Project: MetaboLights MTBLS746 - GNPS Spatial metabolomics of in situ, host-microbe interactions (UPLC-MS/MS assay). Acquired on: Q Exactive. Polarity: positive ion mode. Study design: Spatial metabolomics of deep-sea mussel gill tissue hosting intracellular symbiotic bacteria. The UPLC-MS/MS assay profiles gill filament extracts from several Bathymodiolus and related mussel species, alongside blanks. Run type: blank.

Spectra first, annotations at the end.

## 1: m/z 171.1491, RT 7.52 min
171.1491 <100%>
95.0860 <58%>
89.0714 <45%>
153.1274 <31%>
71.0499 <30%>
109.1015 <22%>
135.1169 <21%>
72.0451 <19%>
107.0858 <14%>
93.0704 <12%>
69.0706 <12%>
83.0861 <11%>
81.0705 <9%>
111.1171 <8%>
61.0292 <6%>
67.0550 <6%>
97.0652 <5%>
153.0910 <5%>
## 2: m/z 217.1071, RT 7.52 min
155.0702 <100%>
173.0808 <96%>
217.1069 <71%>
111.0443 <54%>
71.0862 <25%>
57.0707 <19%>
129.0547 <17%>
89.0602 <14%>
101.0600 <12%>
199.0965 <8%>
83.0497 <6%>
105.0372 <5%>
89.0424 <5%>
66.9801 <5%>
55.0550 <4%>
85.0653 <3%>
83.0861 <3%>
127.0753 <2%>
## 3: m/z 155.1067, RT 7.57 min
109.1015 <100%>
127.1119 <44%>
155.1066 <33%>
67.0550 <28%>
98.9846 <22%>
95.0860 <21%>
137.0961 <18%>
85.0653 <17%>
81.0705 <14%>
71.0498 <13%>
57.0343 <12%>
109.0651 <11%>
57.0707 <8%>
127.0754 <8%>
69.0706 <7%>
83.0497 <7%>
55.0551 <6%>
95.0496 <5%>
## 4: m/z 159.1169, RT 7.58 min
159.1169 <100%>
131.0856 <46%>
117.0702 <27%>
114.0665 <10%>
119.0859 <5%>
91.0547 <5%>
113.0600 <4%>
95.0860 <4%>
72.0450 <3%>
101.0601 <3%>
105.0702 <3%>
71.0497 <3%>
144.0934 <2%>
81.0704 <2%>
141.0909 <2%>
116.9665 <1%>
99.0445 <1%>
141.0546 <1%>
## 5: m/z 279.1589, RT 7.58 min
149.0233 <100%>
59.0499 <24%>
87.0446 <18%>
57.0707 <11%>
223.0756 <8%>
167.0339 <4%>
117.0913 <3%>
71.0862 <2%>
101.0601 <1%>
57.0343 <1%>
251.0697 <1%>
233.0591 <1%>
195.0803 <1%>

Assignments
1 (171.1491): Fragments: 95.0860 C7H11+, 89.0714 C3H9N2O+, 71.0499 C4H7O+. C9H19N2O+; most likely C9H18N2O as [M+H]+. No structure assigned.
2 (217.1071): Composition C10H17O5+; not identified further.
3 (155.1067): C9H15O2+; most likely C9H14O2 as [M+H]+. No structure assigned.
4 (159.1169): Fragment formulas: 131.0856 C10H11+, 119.0859 C9H11+, 117.0702 C9H9+, 105.0702 C8H9+, 95.0860 C7H11+, 91.0547 C7H7+. Composition C12H15+; not identified further.
5 (279.1589): Fragment formulas: 149.0233 C8H5O3+, 87.0446 C4H7O2+, 59.0499 C3H7O+. C16H23O4+; most likely C16H22O4 as [M+H]+. No structure assigned. Likely class: Benzene and substituted derivatives.
